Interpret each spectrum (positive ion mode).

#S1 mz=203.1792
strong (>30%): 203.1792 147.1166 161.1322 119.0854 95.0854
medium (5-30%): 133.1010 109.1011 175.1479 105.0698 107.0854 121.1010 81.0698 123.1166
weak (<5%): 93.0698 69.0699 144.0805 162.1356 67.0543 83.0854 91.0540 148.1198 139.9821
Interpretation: The ion is C15H23+. Confidence 1.00. tR 335 s.
Annotated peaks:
  67.0543: C5H7+ (loss of C10H16)
  69.0699: C5H9+ (loss of C10H14)
  81.0698: C6H9+ (loss of C9H14)
  83.0854: C6H11+ (loss of C9H12)
  91.0540: C7H7+ (loss of C8H16)
  93.0698: C7H9+ (loss of C8H14)
  95.0854: C7H11+ (loss of C8H12)
  105.0698: C8H9+ (loss of C7H14)
  107.0854: C8H11+ (loss of C7H12)
  109.1011: C8H13+ (loss of C7H10)
  119.0854: C9H11+ (loss of C6H12)
  123.1166: C9H15+ (loss of C6H8)
  133.1010: C10H13+ (loss of C5H10)
  147.1166: C11H15+ (loss of C4H8)
  161.1322: C12H17+ (loss of C3H6)
  175.1479: C13H19+ (loss of C2H4)
  203.1792: C15H23+ precursor

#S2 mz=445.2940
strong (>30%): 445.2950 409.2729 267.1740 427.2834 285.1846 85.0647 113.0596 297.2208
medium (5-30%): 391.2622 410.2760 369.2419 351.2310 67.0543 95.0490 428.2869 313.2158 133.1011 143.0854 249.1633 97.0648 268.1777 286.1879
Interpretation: The ion is C27H41O5+. Confidence 1.00. tR 335 s.
Annotated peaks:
  67.0543: C5H7+
  85.0647: C5H9O+
  95.0490: C6H7O+
  97.0648: C6H9O+
  113.0596: C6H9O2+
  133.1011: C10H13+
  143.0854: C11H11+
  267.1740: C19H23O+ (loss of C8H18O4)
  285.1846: C19H25O2+ (loss of C8H16O3)
  297.2208: C21H29O+ (loss of C6H12O4)
  313.2158: C21H29O2+ (loss of C6H12O3)
  351.2310: C24H31O2+ (loss of C3H10O3)
  369.2419: C24H33O3+ (loss of C3H8O2)
  391.2622: C27H35O2+ (loss of 3 H2O)
  409.2729: C27H37O3+ (loss of 2 H2O)
  427.2834: C27H39O4+ (loss of H2O)
  445.2950: C27H41O5+ precursor

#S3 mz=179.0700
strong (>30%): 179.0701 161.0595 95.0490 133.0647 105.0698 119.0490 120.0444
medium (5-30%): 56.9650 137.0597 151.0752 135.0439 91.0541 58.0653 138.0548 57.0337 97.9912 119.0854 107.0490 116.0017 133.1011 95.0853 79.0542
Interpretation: C10H11O3+; most likely C10H10O3 as [M+H]+. No structure assigned. Confidence 0.89. tR 337 s.
Annotated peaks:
  57.0337: C3H5O+ (loss of C7H6O2)
  79.0542: C6H7+ (loss of C4H4O3)
  91.0541: C7H7+ (loss of C3H4O3)
  95.0490: C6H7O+ (loss of C4H4O2)
  95.0853: C7H11+ (loss of C3O3)
  105.0698: C8H9+ (loss of C2H2O3)
  107.0490: C7H7O+ (loss of C3H4O2)
  119.0490: C8H7O+ (loss of C2H4O2)
  133.0647: C9H9O+ (loss of CH2O2)
  135.0439: C8H7O2+ (loss of C2H4O)
  137.0597: C8H9O2+ (loss of C2H2O)
  151.0752: C9H11O2+ (loss of CO)
  161.0595: C10H9O2+ (loss of H2O)
  179.0701: C10H11O3+ precursor

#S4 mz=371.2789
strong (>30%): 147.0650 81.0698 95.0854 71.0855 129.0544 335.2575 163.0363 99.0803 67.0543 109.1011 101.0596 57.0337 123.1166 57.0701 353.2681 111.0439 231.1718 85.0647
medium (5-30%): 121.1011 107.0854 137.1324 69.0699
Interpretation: C21H39O5+; most likely C21H38O5 as [M+H]+. No structure assigned. Confidence 0.80. tR 337 s.
Annotated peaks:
  57.0337: C3H5O+
  57.0701: C4H9+
  67.0543: C5H7+
  69.0699: C5H9+
  71.0855: C5H11+
  81.0698: C6H9+
  85.0647: C5H9O+
  95.0854: C7H11+
  99.0803: C6H11O+
  101.0596: C5H9O2+
  107.0854: C8H11+
  109.1011: C8H13+
  111.0439: C6H7O2+
  123.1166: C9H15+
  129.0544: C6H9O3+
  137.1324: C10H17+
  147.0650: C6H11O4+
  335.2575: C21H35O3+ (loss of 2 H2O)
  353.2681: C21H37O4+ (loss of H2O)

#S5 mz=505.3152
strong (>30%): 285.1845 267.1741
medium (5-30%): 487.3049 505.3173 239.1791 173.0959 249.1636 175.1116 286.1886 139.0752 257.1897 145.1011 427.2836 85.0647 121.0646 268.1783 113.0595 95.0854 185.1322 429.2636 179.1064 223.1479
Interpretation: The ion is C29H45O7+. Class: Steroids and steroid derivatives. Confidence 1.00. tR 338 s.
Annotated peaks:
  85.0647: C5H9O+
  95.0854: C7H11+
  113.0595: C6H9O2+
  121.0646: C8H9O+
  139.0752: C8H11O2+
  145.1011: C11H13+
  173.0959: C12H13O+
  175.1116: C12H15O+
  179.1064: C11H15O2+
  185.1322: C14H17+
  223.1479: C17H19+
  239.1791: C18H23+
  249.1636: C19H21+
  257.1897: C18H25O+
  267.1741: C19H23O+
  285.1845: C19H25O2+
  427.2836: C27H39O4+ (loss of C2H6O3)
  429.2636: C26H37O5+ (loss of C3H8O2)
  487.3049: C29H43O6+ (loss of H2O)
  505.3173: C29H45O7+ precursor

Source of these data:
Species: Alternaria
Mass spectrometer: Q Exactive
Preparation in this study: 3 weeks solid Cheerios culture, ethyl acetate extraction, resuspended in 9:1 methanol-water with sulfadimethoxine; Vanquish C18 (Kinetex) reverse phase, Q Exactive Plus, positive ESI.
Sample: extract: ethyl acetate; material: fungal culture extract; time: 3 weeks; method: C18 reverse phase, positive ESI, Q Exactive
Project: Chemical and Genetic Fungal Diversity
Accession: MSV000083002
